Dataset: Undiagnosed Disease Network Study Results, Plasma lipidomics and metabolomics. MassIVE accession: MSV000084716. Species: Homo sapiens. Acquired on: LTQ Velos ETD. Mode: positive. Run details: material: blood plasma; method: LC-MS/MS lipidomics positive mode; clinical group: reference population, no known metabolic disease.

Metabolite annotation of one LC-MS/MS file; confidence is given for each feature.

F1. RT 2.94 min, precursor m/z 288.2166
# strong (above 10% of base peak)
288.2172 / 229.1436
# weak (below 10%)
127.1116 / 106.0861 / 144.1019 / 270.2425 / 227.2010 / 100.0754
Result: Composition C15H30NO4+; not identified further.
Assigned peaks: 288.2172 C15H30NO4+ precursor | 229.1436 C12H21O4+ | 227.2010 C14H27O2+ | 144.1019 C7H14NO2+ | 127.1116 C8H15O+ | 106.0861 C4H12NO2+ | 100.0754 C5H10NO+

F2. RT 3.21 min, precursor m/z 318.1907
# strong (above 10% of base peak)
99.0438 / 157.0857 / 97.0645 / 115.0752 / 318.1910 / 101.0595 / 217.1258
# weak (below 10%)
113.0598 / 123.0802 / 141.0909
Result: C15H28NO6+; most likely C15H24O6 as [M+NH4]+. No structure assigned.
Assigned peaks: 318.1910 C15H28NO6+ precursor | 157.0857 C8H13O3+ | 141.0909 C8H13O2+ | 123.0802 C8H11O+ | 115.0752 C6H11O2+ | 113.0598 C6H9O2+ | 101.0595 C5H9O2+ | 99.0438 C5H7O2+ | 97.0645 C6H9O+

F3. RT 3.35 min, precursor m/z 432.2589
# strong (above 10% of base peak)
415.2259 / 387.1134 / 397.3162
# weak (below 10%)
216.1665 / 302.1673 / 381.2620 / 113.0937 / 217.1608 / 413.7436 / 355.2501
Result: Unknown.

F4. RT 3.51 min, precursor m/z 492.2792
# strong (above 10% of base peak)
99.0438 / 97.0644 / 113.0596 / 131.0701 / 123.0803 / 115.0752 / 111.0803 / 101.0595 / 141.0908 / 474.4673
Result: Composition C23H42NO10+; not identified further.
Assigned peaks: 141.0908 C8H13O2+ | 131.0701 C6H11O3+ | 123.0803 C8H11O+ | 115.0752 C6H11O2+ | 113.0596 C6H9O2+ | 111.0803 C7H11O+ | 101.0595 C5H9O2+ | 99.0438 C5H7O2+ | 97.0644 C6H9O+

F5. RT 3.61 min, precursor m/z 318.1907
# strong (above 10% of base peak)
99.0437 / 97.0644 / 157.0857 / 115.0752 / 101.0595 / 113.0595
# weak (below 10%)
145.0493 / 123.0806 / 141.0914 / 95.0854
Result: Composition C15H28NO6+; not identified further.
Assigned peaks: 157.0857 C8H13O3+ | 145.0493 C6H9O4+ | 141.0914 C8H13O2+ | 123.0806 C8H11O+ | 115.0752 C6H11O2+ | 113.0595 C6H9O2+ | 101.0595 C5H9O2+ | 99.0437 C5H7O2+ | 97.0644 C6H9O+ | 95.0854 C7H11+

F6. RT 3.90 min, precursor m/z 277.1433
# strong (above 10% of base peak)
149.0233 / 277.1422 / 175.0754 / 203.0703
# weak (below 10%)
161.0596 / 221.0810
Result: C16H21O4+; most likely C16H20O4 as [M+H]+. No structure assigned.
Assigned peaks: 277.1422 C16H21O4+ precursor | 203.0703 C12H11O3+ | 175.0754 C11H11O2+ | 149.0233 C8H5O3+

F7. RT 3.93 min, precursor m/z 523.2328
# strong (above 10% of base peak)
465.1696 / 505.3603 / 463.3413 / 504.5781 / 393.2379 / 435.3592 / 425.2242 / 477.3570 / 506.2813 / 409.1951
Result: Unknown.

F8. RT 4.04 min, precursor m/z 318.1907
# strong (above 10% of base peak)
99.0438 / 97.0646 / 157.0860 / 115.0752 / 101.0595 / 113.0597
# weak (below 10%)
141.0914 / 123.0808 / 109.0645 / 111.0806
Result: Composition C15H28NO6+; not identified further.
Assigned peaks: 157.0860 C8H13O3+ | 141.0914 C8H13O2+ | 123.0808 C8H11O+ | 115.0752 C6H11O2+ | 113.0597 C6H9O2+ | 111.0806 C7H11O+ | 109.0645 C7H9O+ | 101.0595 C5H9O2+ | 99.0438 C5H7O2+ | 97.0646 C6H9O+

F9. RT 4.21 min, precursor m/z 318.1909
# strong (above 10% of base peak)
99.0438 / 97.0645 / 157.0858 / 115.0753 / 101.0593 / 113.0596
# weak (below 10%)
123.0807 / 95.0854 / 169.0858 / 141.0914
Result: Composition C15H28NO6+; not identified further.
Assigned peaks: 169.0858 C9H13O3+ | 157.0858 C8H13O3+ | 141.0914 C8H13O2+ | 123.0807 C8H11O+ | 115.0753 C6H11O2+ | 113.0596 C6H9O2+ | 101.0593 C5H9O2+ | 99.0438 C5H7O2+ | 97.0645 C6H9O+ | 95.0854 C7H11+

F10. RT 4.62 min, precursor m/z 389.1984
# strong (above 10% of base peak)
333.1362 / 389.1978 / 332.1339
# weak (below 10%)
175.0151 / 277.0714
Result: Not annotated.

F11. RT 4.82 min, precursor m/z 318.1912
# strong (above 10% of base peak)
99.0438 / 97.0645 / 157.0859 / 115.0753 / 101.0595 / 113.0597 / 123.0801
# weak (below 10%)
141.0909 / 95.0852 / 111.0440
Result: Composition C15H28NO6+; not identified further.
Assigned peaks: 157.0859 C8H13O3+ | 141.0909 C8H13O2+ | 123.0801 C8H11O+ | 115.0753 C6H11O2+ | 113.0597 C6H9O2+ | 111.0440 C6H7O2+ | 101.0595 C5H9O2+ | 99.0438 C5H7O2+ | 97.0645 C6H9O+ | 95.0852 C7H11+

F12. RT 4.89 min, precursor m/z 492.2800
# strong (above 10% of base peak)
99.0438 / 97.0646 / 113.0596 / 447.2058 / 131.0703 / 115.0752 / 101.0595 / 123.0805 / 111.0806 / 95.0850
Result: Composition C23H42NO10+; not identified further.
Assigned peaks: 131.0703 C6H11O3+ | 123.0805 C8H11O+ | 115.0752 C6H11O2+ | 113.0596 C6H9O2+ | 111.0806 C7H11O+ | 101.0595 C5H9O2+ | 99.0438 C5H7O2+ | 97.0646 C6H9O+ | 95.0850 C7H11+

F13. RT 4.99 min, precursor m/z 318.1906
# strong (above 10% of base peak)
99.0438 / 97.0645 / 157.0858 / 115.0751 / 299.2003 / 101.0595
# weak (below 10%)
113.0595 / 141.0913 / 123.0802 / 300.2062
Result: C15H28NO6+; most likely C15H24O6 as [M+NH4]+. No structure assigned.
Assigned peaks: 157.0858 C8H13O3+ | 141.0913 C8H13O2+ | 123.0802 C8H11O+ | 115.0751 C6H11O2+ | 113.0595 C6H9O2+ | 101.0595 C5H9O2+ | 99.0438 C5H7O2+ | 97.0645 C6H9O+

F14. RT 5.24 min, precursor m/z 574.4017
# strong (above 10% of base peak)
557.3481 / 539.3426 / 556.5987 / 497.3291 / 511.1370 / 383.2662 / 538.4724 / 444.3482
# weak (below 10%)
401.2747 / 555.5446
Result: No annotation.

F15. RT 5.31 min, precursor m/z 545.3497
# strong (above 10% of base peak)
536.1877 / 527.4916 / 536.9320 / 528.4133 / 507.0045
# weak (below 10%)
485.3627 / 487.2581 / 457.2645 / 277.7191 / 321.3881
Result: Not annotated.

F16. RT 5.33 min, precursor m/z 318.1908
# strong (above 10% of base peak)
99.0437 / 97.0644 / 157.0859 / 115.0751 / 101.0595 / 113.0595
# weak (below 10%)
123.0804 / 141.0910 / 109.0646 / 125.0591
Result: Composition C15H28NO6+; not identified further.
Assigned peaks: 157.0859 C8H13O3+ | 141.0910 C8H13O2+ | 125.0591 C7H9O2+ | 123.0804 C8H11O+ | 115.0751 C6H11O2+ | 113.0595 C6H9O2+ | 109.0646 C7H9O+ | 101.0595 C5H9O2+ | 99.0437 C5H7O2+ | 97.0644 C6H9O+

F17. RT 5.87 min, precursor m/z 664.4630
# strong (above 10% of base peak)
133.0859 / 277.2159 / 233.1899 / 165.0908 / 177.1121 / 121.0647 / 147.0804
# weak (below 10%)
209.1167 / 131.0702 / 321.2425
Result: C34H66NO11+; most likely C34H62O11 as [M+NH4]+. No structure assigned. Class: Benzene and substituted derivatives.
Assigned peaks: 321.2425 C20H33O3+ | 277.2159 C18H29O2+ | 233.1899 C16H25O+ | 209.1167 C12H17O3+ | 177.1121 C8H17O4+ | 165.0908 C10H13O2+ | 147.0804 C10H11O+ | 133.0859 C6H13O3+ | 131.0702 C6H11O3+ | 121.0647 C8H9O+
Candidates for C34H62O11 [M+NH4]+, with the chance of each: 47% Oxtoxynol-10, CC(C)(C)CC(C)(C)c1ccc(OCCOCCOCCOCCOCCOCCOCCOCCOCCOCCO)cc1 | 9% CCCCCCCCc1ccc(OCCOCCOCCOCCOCCOCCOCCOCCOCCOCCO)cc1 | 3% CCCCCC(C)(C)c1ccc(OCCOCCOCCOCCOCCOCCOCCOCCOCCOCCO)cc1 | 41% none of these

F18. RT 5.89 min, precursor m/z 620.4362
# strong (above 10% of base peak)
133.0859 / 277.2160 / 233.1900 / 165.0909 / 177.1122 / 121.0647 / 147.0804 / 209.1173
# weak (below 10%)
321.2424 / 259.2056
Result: C32H62NO10+; most likely C32H58O10 as [M+NH4]+. No structure assigned.
Assigned peaks: 321.2424 C20H33O3+ | 277.2160 C18H29O2+ | 259.2056 C18H27O+ | 233.1900 C16H25O+ | 209.1173 C12H17O3+ | 177.1122 C8H17O4+ | 165.0909 C10H13O2+ | 147.0804 C10H11O+ | 133.0859 C6H13O3+ | 121.0647 C8H9O+
Candidates for C32H58O10 [M+NH4]+, with the chance of each: 44% Igepal CA, CC(C)(C)CC(C)(C)c1ccc(OCCOCCOCCOCCOCCOCCOCCOCCOCCO)cc1 | 14% CCCCCCCCc1ccc(OCCOCCOCCOCCOCCOCCOCCOCCOCCO)cc1 | 42% none of these

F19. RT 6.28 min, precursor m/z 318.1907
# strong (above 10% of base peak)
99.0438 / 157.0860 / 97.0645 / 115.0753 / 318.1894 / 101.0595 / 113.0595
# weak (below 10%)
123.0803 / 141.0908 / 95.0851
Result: Composition C15H28NO6+; not identified further.
Assigned peaks: 318.1894 C15H28NO6+ precursor | 157.0860 C8H13O3+ | 141.0908 C8H13O2+ | 123.0803 C8H11O+ | 115.0753 C6H11O2+ | 113.0595 C6H9O2+ | 101.0595 C5H9O2+ | 99.0438 C5H7O2+ | 97.0645 C6H9O+ | 95.0851 C7H11+

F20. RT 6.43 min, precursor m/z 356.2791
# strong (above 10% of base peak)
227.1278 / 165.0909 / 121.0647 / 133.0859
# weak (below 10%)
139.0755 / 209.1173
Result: Composition C20H38NO4+; not identified further.
Assigned peaks: 227.1278 C12H19O4+ | 165.0909 C10H13O2+ | 139.0755 C8H11O2+ | 121.0647 C8H9O+

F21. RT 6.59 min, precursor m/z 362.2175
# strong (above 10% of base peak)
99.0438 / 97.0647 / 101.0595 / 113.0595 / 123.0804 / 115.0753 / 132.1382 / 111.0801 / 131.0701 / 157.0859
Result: Composition C17H32NO7+; not identified further.
Assigned peaks: 157.0859 C8H13O3+ | 131.0701 C6H11O3+ | 123.0804 C8H11O+ | 115.0753 C6H11O2+ | 113.0595 C6H9O2+ | 111.0801 C7H11O+ | 101.0595 C5H9O2+ | 99.0438 C5H7O2+ | 97.0647 C6H9O+

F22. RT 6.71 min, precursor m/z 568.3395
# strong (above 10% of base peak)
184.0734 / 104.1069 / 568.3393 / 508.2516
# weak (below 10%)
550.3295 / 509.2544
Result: Lipid: LPC 22:6 (C30H50NO7P, [M+H]+).
Assigned peaks: 568.3393 C30H51NO7P+ precursor | 550.3295 C30H49NO6P+ | 184.0734 C5H15NO4P+ | 104.1069 C5H14NO+

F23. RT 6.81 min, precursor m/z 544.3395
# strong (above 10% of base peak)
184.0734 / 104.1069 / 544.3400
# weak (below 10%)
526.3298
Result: [M+H]+ of LPC 20:4, C28H50NO7P (rule-based lipid annotation).
Assigned peaks: 544.3400 C28H51NO7P+ precursor | 526.3298 C28H49NO6P+ | 184.0734 C5H15NO4P+ | 104.1069 C5H14NO+

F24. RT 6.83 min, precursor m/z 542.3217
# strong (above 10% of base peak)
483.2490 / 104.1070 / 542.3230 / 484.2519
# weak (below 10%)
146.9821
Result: C26H50NNaO7P+; most likely C26H50NO7P as [M+Na]+. No structure assigned.
Assigned peaks: 542.3230 C26H50NNaO7P+ precursor | 483.2490 C23H41NaO7P+ | 146.9821 C2H5NaO4P+ | 104.1070 C5H14NO+

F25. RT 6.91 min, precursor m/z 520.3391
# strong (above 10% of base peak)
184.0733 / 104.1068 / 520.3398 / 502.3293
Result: lysophosphatidylcholine; LPC 18:2; C26H50NO7P; [M+H]+.
Assigned peaks: 520.3398 C26H51NO7P+ precursor | 502.3293 C26H49NO6P+ | 184.0733 C5H15NO4P+ | 104.1068 C5H14NO+

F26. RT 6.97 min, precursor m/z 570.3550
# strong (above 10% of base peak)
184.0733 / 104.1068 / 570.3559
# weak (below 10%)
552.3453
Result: Level 3: LPC 22:5 | C30H52NO7P | [M+H]+.
Assigned peaks: 570.3559 C30H53NO7P+ precursor | 552.3453 C30H51NO6P+ | 184.0733 C5H15NO4P+ | 104.1068 C5H14NO+

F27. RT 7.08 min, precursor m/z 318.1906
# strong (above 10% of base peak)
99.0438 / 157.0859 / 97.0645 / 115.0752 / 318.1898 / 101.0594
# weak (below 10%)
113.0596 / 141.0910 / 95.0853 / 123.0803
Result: Composition C15H28NO6+; not identified further.
Assigned peaks: 318.1898 C15H28NO6+ precursor | 157.0859 C8H13O3+ | 141.0910 C8H13O2+ | 123.0803 C8H11O+ | 115.0752 C6H11O2+ | 113.0596 C6H9O2+ | 101.0594 C5H9O2+ | 99.0438 C5H7O2+ | 97.0645 C6H9O+ | 95.0853 C7H11+

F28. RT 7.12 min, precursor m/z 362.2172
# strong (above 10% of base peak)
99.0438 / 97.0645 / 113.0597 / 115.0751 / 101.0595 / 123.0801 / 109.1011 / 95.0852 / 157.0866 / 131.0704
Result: Composition C17H32NO7+; not identified further.
Assigned peaks: 157.0866 C8H13O3+ | 131.0704 C6H11O3+ | 123.0801 C8H11O+ | 115.0751 C6H11O2+ | 113.0597 C6H9O2+ | 109.1011 C8H13+ | 101.0595 C5H9O2+ | 99.0438 C5H7O2+ | 97.0645 C6H9O+ | 95.0852 C7H11+

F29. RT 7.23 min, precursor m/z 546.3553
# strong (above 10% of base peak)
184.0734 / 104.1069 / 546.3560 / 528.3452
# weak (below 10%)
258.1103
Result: Fragments are those of a lysophosphatidylcholine. Mass fits LPC 20:3, C28H52NO7P, as [M+H]+.
Assigned peaks: 546.3560 C28H53NO7P+ precursor | 528.3452 C28H51NO6P+ | 184.0734 C5H15NO4P+ | 104.1069 C5H14NO+

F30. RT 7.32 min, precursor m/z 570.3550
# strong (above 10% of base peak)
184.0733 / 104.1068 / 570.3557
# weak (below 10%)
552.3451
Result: Fragments are those of a lysophosphatidylcholine. Mass fits LPC 22:5, C30H52NO7P, as [M+H]+.
Assigned peaks: 570.3557 C30H53NO7P+ precursor | 552.3451 C30H51NO6P+ | 184.0733 C5H15NO4P+ | 104.1068 C5H14NO+

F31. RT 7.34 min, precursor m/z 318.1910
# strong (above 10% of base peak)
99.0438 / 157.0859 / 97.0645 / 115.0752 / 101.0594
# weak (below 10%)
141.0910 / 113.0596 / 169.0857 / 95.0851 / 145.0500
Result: C15H28NO6+; most likely C15H24O6 as [M+NH4]+. No structure assigned.
Assigned peaks: 169.0857 C9H13O3+ | 157.0859 C8H13O3+ | 145.0500 C6H9O4+ | 141.0910 C8H13O2+ | 115.0752 C6H11O2+ | 113.0596 C6H9O2+ | 101.0594 C5H9O2+ | 99.0438 C5H7O2+ | 97.0645 C6H9O+ | 95.0851 C7H11+

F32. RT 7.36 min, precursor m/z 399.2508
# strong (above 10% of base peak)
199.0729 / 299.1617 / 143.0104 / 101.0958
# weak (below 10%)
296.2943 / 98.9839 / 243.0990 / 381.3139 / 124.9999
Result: Formula C18H39O7P, ion [M+H]+. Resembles Tri(butoxyethyl)phosphate (CCCCOCCOP(=O)(OCCOCCCC)OCCOCCCC) but not peak for peak; possibly an isomer.
Assigned peaks: 299.1617 C12H28O6P+ | 243.0990 C8H20O6P+ | 199.0729 C6H16O5P+ | 143.0104 C2H8O5P+ | 124.9999 C2H6O4P+ | 101.0958 C6H13O+ | 98.9839 H4O4P+

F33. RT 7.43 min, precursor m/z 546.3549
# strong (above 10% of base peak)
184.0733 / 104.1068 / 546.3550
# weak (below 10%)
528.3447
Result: Lipid: LPC 20:3 (C28H52NO7P, [M+H]+).
Assigned peaks: 546.3550 C28H53NO7P+ precursor | 528.3447 C28H51NO6P+ | 184.0733 C5H15NO4P+ | 104.1068 C5H14NO+

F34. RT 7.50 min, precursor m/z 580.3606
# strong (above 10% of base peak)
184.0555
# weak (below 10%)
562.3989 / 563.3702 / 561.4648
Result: No confident match or formula.

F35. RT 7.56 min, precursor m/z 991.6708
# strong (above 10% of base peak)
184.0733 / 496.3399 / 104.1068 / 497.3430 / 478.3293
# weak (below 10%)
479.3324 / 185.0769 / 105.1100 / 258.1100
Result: Composition C48H101N2O14P2+; not identified further.
Assigned peaks: 184.0733 C5H15NO4P+ | 104.1068 C5H14NO+

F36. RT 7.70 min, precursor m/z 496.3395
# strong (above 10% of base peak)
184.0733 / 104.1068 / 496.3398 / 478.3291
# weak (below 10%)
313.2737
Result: Fragments are those of a lysophosphatidylcholine. Mass fits LPC 16:0, C24H50NO7P, as [M+H]+.
Assigned peaks: 496.3398 C24H51NO7P+ precursor | 478.3291 C24H49NO6P+ | 184.0733 C5H15NO4P+ | 104.1068 C5H14NO+

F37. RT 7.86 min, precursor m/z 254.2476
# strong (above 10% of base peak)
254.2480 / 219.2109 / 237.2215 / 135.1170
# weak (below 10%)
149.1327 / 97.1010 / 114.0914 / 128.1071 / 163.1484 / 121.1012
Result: C16H32NO+; most likely C16H31NO as [M+H]+. No structure assigned. Class: Fatty Acyls.
Assigned peaks: 254.2480 C16H32NO+ precursor | 237.2215 C16H29O+ | 219.2109 C16H27+ | 135.1170 C10H15+ | 128.1071 C7H14NO+ | 121.1012 C9H13+ | 114.0914 C6H12NO+ | 97.1010 C7H13+

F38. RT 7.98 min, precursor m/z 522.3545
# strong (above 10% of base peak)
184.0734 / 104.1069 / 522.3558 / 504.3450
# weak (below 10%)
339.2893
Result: Level 3: LPC 18:1 | C26H52NO7P | [M+H]+.
Assigned peaks: 522.3558 C26H53NO7P+ precursor | 504.3450 C26H51NO6P+ | 184.0734 C5H15NO4P+ | 104.1069 C5H14NO+
